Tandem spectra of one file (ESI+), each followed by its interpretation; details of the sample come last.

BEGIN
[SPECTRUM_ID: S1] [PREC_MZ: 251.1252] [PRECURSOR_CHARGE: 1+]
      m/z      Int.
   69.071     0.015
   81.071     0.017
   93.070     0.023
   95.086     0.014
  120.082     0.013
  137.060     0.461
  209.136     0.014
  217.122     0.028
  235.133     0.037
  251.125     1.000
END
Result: Ion formula C12H20NaO4+; adduct and structure open. RT = 215 s.
Peaks: m/z 93.070 C7H9+; m/z 137.060 C8H9O2+; m/z 251.125 precursor

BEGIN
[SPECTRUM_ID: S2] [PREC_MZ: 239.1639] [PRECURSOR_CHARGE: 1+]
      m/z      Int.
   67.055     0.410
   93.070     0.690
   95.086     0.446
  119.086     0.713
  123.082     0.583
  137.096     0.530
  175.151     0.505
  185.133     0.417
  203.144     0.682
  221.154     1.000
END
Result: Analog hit: FA 18:2;O3 | [M+H-2H2O]+ | delta -54.0470 | -C4H6. That gives C14H23O3+. The scaffold is a hypothesis. RT = 267 s.
Peaks: m/z 67.055 C5H7+; m/z 93.070 C7H9+; m/z 95.086 C7H11+; m/z 119.086 C9H11+; m/z 123.082 C8H11O+; m/z 137.096 C9H13O+; m/z 185.133 C14H17+; m/z 203.144 C14H19O+; m/z 221.154 C14H21O2+

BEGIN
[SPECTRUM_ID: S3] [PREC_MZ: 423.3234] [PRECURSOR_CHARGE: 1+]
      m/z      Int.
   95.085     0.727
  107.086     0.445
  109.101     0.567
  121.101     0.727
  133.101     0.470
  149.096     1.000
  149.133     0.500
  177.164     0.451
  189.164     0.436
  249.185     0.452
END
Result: Ion formula C29H43O2+; adduct and structure open. RT = 316 s.
Peaks: m/z 95.085 C7H11+; m/z 107.086 C8H11+; m/z 109.101 C8H13+; m/z 121.101 C9H13+; m/z 133.101 C10H13+; m/z 149.096 C10H13O+; m/z 149.133 C11H17+; m/z 177.164 C13H21+; m/z 189.164 C14H21+; m/z 249.185 C16H25O2+

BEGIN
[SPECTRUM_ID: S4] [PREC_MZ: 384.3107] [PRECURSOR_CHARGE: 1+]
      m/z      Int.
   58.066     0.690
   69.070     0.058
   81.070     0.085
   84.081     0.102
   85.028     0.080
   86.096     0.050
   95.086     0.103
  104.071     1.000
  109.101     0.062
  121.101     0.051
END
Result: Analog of FA 13:1;O amide of norvaline; mass difference +56.0626, +C4H8. Ion C22H42NO4+, neutral C22H41NO4. Treat the relationship as a lead only. RT = 309 s.
Peaks: m/z 58.066 C3H8N+; m/z 69.070 C5H9+; m/z 81.070 C6H9+; m/z 95.086 C7H11+; m/z 104.071 C4H10NO2+; m/z 109.101 C8H13+; m/z 121.101 C9H13+

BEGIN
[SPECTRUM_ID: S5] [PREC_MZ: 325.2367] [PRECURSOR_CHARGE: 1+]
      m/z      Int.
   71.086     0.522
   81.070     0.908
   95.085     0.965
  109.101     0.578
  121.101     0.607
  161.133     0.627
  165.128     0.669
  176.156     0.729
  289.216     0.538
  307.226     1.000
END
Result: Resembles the [M+H-H2O]+ spectrum of FA 18:2;O (m/z 279.2319); the precursor differs by +CH2O2. Ion formula C19H33O4+. The scaffold is a hypothesis. RT = 311 s.
Peaks: m/z 71.086 C5H11+; m/z 81.070 C6H9+; m/z 95.085 C7H11+; m/z 109.101 C8H13+; m/z 121.101 C9H13+; m/z 161.133 C12H17+; m/z 165.128 C11H17O+; m/z 289.216 C19H29O2+; m/z 307.226 C19H31O3+

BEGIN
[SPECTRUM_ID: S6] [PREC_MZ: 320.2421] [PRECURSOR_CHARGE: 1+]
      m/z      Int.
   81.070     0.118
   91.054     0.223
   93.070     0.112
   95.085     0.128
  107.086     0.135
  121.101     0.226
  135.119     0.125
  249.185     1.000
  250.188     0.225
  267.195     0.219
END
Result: Ion C16H34NO5+, likely [M+NH4]+ of C16H30O5; structure open. RT = 237 s.
Peaks: m/z 81.070 C6H9+; m/z 91.054 C7H7+; m/z 93.070 C7H9+; m/z 95.085 C7H11+; m/z 107.086 C8H11+; m/z 121.101 C9H13+; m/z 249.185 C16H25O2+; m/z 267.195 C16H27O3+

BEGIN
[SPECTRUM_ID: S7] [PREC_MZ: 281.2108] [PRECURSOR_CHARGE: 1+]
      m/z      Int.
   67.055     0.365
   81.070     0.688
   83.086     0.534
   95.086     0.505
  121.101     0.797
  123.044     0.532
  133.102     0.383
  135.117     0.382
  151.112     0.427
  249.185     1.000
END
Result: Ion formula C17H29O3+; adduct and structure open. RT = 279 s.
Peaks: m/z 67.055 C5H7+; m/z 81.070 C6H9+; m/z 83.086 C6H11+; m/z 95.086 C7H11+; m/z 121.101 C9H13+; m/z 123.044 C7H7O2+; m/z 133.102 C10H13+; m/z 135.117 C10H15+; m/z 151.112 C10H15O+; m/z 249.185 C16H25O2+

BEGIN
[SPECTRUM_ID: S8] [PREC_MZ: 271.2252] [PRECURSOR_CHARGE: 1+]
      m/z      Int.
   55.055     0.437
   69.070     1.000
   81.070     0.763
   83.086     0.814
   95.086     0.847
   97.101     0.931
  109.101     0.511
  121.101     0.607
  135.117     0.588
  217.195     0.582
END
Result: Level 3: related to the [M+H]+ ion of Nephrosteranic acid, CCCCCCCCCCCC1OC(=O)C(C)C1C(=O)O, with -CO (-27.9949 Da). Likely C16H30O3, observed as [M+H]+. The scaffold is a hypothesis. RT = 239 s.
Peaks: m/z 55.055 C4H7+; m/z 69.070 C5H9+; m/z 81.070 C6H9+; m/z 83.086 C6H11+; m/z 95.086 C7H11+; m/z 97.101 C7H13+; m/z 109.101 C8H13+; m/z 121.101 C9H13+; m/z 135.117 C10H15+; m/z 217.195 C16H25+

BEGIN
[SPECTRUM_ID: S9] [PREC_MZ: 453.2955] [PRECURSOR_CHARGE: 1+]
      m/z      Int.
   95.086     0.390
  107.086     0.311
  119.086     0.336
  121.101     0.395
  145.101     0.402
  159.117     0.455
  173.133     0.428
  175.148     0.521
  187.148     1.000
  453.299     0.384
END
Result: Ion formula C29H41O4+; adduct and structure open. RT = 247 s.
Peaks: m/z 95.086 C7H11+; m/z 107.086 C8H11+; m/z 119.086 C9H11+; m/z 121.101 C9H13+; m/z 145.101 C11H13+; m/z 159.117 C12H15+; m/z 173.133 C13H17+; m/z 175.148 C13H19+; m/z 187.148 C14H19+; m/z 453.299 precursor

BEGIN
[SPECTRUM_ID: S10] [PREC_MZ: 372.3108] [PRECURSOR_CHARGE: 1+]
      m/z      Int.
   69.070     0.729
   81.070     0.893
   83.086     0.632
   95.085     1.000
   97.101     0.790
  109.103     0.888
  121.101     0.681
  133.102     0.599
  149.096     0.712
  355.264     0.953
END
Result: Ion formula C21H42NO4+; adduct and structure open. RT = 322 s.
Peaks: m/z 69.070 C5H9+; m/z 81.070 C6H9+; m/z 83.086 C6H11+; m/z 95.085 C7H11+; m/z 97.101 C7H13+; m/z 109.103 C8H13+; m/z 121.101 C9H13+; m/z 133.102 C10H13+; m/z 149.096 C10H13O+

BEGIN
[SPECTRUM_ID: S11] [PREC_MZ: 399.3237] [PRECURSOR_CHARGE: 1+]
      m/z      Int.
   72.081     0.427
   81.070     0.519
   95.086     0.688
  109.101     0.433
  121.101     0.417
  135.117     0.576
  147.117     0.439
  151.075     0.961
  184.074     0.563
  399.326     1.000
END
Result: Best formula C22H42N2O4 as [M+H]+; not identified further. RT = 324 s.
Peaks: m/z 72.081 C4H10N+; m/z 81.070 C6H9+; m/z 95.086 C7H11+; m/z 109.101 C8H13+; m/z 121.101 C9H13+; m/z 135.117 C10H15+; m/z 147.117 C11H15+; m/z 151.075 C9H11O2+; m/z 399.326 precursor

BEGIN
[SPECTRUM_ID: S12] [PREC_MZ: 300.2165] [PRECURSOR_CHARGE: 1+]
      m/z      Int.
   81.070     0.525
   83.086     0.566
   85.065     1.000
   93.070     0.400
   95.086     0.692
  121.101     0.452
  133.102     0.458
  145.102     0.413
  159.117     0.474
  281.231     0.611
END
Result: Ion formula C16H30NO4+; adduct and structure open. RT = 257 s.
Peaks: m/z 81.070 C6H9+; m/z 83.086 C6H11+; m/z 85.065 C5H9O+; m/z 93.070 C7H9+; m/z 95.086 C7H11+; m/z 121.101 C9H13+; m/z 133.102 C10H13+; m/z 145.102 C11H13+; m/z 159.117 C12H15+

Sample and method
Source: Mus musculus
Mass spectrometer: Q-Exactive
Preparation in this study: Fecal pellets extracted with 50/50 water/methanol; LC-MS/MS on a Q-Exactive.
Latitude and longitude as deposited: 32.84 N, 117.26 W
Time: collection 1
Dose: 8 weeks
Cage: 2
Material: feces
Extract: 50/50 water/methanol
Treatment: intermittent hypoxia (IHH)
Genotype: LDLR knockout
Setting: In chamber
Medium: high-fat diet
Project: Mouse Fecal Metabolites
Repository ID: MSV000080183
